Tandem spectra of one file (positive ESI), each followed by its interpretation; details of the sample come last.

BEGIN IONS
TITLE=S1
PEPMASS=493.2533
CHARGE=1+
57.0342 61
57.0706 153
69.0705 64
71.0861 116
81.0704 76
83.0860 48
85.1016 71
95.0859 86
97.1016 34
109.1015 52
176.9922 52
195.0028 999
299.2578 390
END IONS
Lipid LPG 15:0 (C21H43O9P, [M+Na]+); chains and positions are not fixed. Estimated probability 0.92. RT = 5.4 min

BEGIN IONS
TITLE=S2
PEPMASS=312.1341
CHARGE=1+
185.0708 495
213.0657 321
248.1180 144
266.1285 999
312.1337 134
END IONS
C17H18N3O3+; most likely C17H17N3O3 as [M+H]+. No structure assigned. Estimated probability 1.00. RT = 5.1 min.
Candidates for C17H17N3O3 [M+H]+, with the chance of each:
- CC(C)C(NC(=O)c1cc2c(cn1)[nH]c1ccccc12)C(=O)O: 0.31
- CC(C)C(NC(=O)c1nccc2c1[nH]c1ccccc12)C(=O)O (in silico): 0.09
- not listed: 0.60

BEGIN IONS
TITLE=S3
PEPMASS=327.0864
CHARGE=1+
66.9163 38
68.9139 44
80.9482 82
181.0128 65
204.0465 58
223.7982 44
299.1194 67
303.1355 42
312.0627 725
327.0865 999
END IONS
C18H15O6+; most likely C18H14O6 as [M+H]+. No structure assigned. Estimated probability 0.96. RT = 4.8 min.
Candidates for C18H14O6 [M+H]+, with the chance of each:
- COc1ccc(-c2cc(=O)c3c(OC)c4c(cc3o2)OCO4)cc1 (in silico): 0.15
- not listed: 0.85

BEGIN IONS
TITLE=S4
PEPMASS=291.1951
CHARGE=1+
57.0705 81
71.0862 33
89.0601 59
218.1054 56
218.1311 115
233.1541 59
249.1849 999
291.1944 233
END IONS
Ion formula C18H27O3+; adduct and structure open. Estimated probability 0.98. RT = 5.5 min

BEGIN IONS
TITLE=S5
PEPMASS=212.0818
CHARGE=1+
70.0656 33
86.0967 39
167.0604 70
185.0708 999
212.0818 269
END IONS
C12H10N3O+; most likely C12H9N3O as [M+H]+. No structure assigned. Estimated probability 0.99. RT = 3.9 min.
Candidates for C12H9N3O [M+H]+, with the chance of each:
- 9H-Pyrido[3,4-b]indole-1-carboxamide, NC(=O)c1nccc2c1[nH]c1ccccc12: 0.25
- 9H-pyrido[3,4-b]indole-3-carboxamide, NC(=O)c1cc2c(cn1)[nH]c1ccccc12: 0.12
- not listed: 0.63

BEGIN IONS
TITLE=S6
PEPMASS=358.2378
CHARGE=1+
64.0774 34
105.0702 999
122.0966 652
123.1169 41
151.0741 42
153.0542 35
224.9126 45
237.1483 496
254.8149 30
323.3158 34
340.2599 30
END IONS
Ion formula C22H32NO3+; adduct and structure open. Estimated probability 0.98. RT = 4.9 min

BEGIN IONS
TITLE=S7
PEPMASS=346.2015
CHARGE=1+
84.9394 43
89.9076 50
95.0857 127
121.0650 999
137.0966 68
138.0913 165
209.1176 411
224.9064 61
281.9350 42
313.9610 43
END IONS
Ion formula C20H28NO4+; adduct and structure open. Estimated probability 1.00. RT = 3.7 min

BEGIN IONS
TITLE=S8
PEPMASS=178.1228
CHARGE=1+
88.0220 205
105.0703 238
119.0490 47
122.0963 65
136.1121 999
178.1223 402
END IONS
C11H16NO+; most likely C11H15NO as [M+H]+. No structure assigned. Class: Benzene and substituted derivatives. Estimated probability 0.96. RT = 3.8 min

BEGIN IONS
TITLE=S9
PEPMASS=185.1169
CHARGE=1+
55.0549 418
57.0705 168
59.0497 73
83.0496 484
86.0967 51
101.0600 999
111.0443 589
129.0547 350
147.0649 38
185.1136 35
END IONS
Ion formula C10H17O3+; adduct and structure open. Estimated probability 1.00. RT = 5.8 min

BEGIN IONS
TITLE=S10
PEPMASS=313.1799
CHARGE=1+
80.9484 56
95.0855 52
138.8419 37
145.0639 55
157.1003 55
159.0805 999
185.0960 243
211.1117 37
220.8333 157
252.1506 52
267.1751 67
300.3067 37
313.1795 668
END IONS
Ion formula C20H25O3+; adduct and structure open. Class: Prenol lipids. Estimated probability 1.00. RT = 4.3 min

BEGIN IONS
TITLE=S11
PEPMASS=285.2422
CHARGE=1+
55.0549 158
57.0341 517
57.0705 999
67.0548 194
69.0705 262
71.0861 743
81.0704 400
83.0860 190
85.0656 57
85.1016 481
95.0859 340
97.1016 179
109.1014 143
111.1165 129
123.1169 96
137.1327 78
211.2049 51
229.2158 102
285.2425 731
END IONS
Ion formula C17H33O3+; adduct and structure open. Class: Glycerolipids. Estimated probability 1.00. RT = 5.2 min

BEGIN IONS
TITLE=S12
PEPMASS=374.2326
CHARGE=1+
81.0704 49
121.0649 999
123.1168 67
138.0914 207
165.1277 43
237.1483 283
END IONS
Ion formula C22H32NO4+; adduct and structure open. Estimated probability 1.00. RT = 4.4 min

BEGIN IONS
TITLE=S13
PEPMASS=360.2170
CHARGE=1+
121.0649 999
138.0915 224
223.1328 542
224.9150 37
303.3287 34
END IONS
Ion formula C21H30NO4+; adduct and structure open. Estimated probability 1.00. RT = 4.1 min

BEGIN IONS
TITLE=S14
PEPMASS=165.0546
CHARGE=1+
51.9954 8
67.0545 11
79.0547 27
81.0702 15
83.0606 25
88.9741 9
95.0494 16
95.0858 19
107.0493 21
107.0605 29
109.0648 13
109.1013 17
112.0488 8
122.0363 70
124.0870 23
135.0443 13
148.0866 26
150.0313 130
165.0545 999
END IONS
Ion formula C9H9O3+; adduct and structure open. Possibly formed in the source. Estimated probability 1.00. RT = 5.3 min

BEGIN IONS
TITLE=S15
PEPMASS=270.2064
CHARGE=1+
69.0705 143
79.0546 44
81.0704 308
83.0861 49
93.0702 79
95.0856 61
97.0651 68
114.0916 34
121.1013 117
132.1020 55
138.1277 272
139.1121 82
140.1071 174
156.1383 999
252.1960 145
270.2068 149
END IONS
Ion formula C15H28NO3+; adduct and structure open. Estimated probability 1.00. RT = 3.8 min

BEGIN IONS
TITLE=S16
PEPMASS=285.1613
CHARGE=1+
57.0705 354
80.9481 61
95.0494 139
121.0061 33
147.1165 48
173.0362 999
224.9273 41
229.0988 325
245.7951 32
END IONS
C15H26O3P+; most likely C15H25O3P as [M+H]+. No structure assigned. Class: Benzene and substituted derivatives. Estimated probability 0.97. RT = 5.7 min.
Candidates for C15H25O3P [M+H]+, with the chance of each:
- (2,4-ditert-butylphenoxy)-methylphosphinic acid, CC(C)(C)c1ccc(OP(C)(=O)O)c(C(C)(C)C)c1: 0.32
- (2,4-ditert-butylphenyl) methyl hydrogen phosphite, COP(O)Oc1ccc(C(C)(C)C)cc1C(C)(C)C: 0.18
- not listed: 0.50

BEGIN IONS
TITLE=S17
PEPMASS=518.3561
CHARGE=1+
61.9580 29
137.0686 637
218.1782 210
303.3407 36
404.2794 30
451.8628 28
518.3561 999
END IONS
Not annotated. RT = 5.9 min

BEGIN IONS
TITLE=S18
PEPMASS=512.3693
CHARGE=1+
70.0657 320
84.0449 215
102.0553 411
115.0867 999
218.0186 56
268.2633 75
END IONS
Ion formula C27H50N3O6+; adduct and structure open. Class: Carboxylic acids and derivatives. Estimated probability 0.94. RT = 5.6 min

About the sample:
Sample origin: Bacillus subtilis
MS platform: Q Exactive HF
Preparation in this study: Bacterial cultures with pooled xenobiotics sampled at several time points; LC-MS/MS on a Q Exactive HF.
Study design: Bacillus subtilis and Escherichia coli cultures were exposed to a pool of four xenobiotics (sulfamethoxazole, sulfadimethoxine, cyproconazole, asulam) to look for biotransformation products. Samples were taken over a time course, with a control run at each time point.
Time: time point 8
Method: Q Exactive HF
Dataset: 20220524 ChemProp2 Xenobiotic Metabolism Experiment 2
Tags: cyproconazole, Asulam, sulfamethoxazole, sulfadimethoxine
